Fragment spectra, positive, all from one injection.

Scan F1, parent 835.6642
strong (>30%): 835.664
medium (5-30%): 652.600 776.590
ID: [M+Na]+ of SM 42:2;O2, C47H93N2O6P. Estimated probability 0.95. tR 7.9 min.
Annotated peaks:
776.590 = C44H84NNaO6P+ loss of C3H9N
835.664 = precursor

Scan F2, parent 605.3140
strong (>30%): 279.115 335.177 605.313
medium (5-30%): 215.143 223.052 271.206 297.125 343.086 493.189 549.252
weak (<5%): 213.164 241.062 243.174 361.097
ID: Level 3: C33H50O6P2 | [M+H]+ | Bis (2,4-di-tert-butylphenyl) pentaerythritol diphosphite or isomer | CC(C)(C)c1ccc(OP2OCC3(CO2)COP(Oc2ccc(C(C)(C)C)cc2C(C)(C)C)OC3)c(C(C)(C)C)c1. tR 7.4 min.
Annotated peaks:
213.164 = C16H21+
215.143 = C15H19O+
223.052 = C11H12O3P+
243.174 = C17H23O+
271.206 = C19H27O+
279.115 = C15H20O3P+
335.177 = C19H28O3P+
605.313 = precursor

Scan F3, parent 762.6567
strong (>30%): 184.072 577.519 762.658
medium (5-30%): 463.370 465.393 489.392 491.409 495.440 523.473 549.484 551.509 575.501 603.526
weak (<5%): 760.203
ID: Level 3: TG 44:3 | C47H84O6 | [M+NH4]+. tR 9.6 min.
Annotated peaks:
465.393 = C29H53O4+
489.392 = C31H53O4+
491.409 = C31H55O4+
495.440 = C31H59O4+
523.473 = C33H63O4+
575.501 = C37H67O4+
577.519 = C37H69O4+
603.526 = C38H69NO4+•
762.658 = precursor

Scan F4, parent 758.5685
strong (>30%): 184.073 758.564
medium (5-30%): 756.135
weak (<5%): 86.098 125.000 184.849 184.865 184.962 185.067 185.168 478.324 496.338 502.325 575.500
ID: Lipid: PC 34:2 (C42H80NO8P, [M+H]+). tR 6.5 min.
Annotated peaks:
125.000 = C2H6O4P+
184.073 = C5H15NO4P+
496.338 = C24H51NO7P+
758.564 = precursor

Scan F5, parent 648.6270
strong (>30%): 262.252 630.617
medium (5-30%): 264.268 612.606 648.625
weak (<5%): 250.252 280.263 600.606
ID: The ion is C42H82NO3+. Likely class: Sphingolipids. Estimated probability 1.00. tR 8.7 min.
Annotated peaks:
262.252 = C18H32N+
264.268 = C18H34N+
280.263 = C18H34NO+
612.606 = C42H78NO+ loss of 2 H2O
630.617 = C42H80NO2+ loss of H2O
648.625 = precursor

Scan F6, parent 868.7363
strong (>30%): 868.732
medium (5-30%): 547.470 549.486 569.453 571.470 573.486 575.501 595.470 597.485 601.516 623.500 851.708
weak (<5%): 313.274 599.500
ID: [M+NH4]+ of TG 52:6, C55H94O6 (rule-based lipid annotation). tR 10.0 min.
Annotated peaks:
313.274 = C19H37O3+
547.470 = C35H63O4+
549.486 = C35H65O4+
571.470 = C37H63O4+
573.486 = C37H65O4+
575.501 = C37H67O4+
595.470 = C39H63O4+
597.485 = C39H65O4+
851.708 = C55H95O6+ loss of NH3
868.732 = precursor

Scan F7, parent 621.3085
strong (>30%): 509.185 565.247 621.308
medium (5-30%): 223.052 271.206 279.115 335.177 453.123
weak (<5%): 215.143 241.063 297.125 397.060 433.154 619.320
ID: Likely formula C33H50O7P2 ([M+H]+, ion C33H51O7P2+). Likely class: Benzene and substituted derivatives. Estimated probability 0.95. tR 4.8 min.
Annotated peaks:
215.143 = C15H19O+
223.052 = C11H12O3P+
271.206 = C19H27O+
279.115 = C15H20O3P+
335.177 = C19H28O3P+
397.060 = C17H19O7P2+
433.154 = C19H31O7P2+
453.123 = C21H27O7P2+
509.185 = C25H35O7P2+
565.247 = C29H43O7P2+ loss of C4H8
621.308 = precursor
Possible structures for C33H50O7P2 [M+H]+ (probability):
CC(C)(C)c1ccc(OP2OCC3(CO2)COP(=O)(Oc2ccc(C(C)(C)C)cc2C(C)(C)C)OC3)c(C(C)(C)C)c1 (30%)
CC(C)(C)c1ccc(OP2(=O)OCC3(CO2)COP(=O)(c2ccc(C(C)(C)C)cc2C(C)(C)C)OC3)c(C(C)(C)C)c1 (in silico) (4%)
not listed (66%)

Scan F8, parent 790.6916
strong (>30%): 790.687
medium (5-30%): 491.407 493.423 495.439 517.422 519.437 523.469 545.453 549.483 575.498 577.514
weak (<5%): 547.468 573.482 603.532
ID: [M+NH4]+ of TG 46:3, C49H88O6 (rule-based lipid annotation). tR 9.8 min.
Annotated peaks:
493.423 = C31H57O4+
495.439 = C31H59O4+
603.532 = C39H71O4+
790.687 = precursor

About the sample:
Species: Homo sapiens
Sample: method: positive mode; time: baseline; clinical group: no significant arthralgia, stayed on therapy; treatment: before aromatase inhibitor therapy; material: serum
Title: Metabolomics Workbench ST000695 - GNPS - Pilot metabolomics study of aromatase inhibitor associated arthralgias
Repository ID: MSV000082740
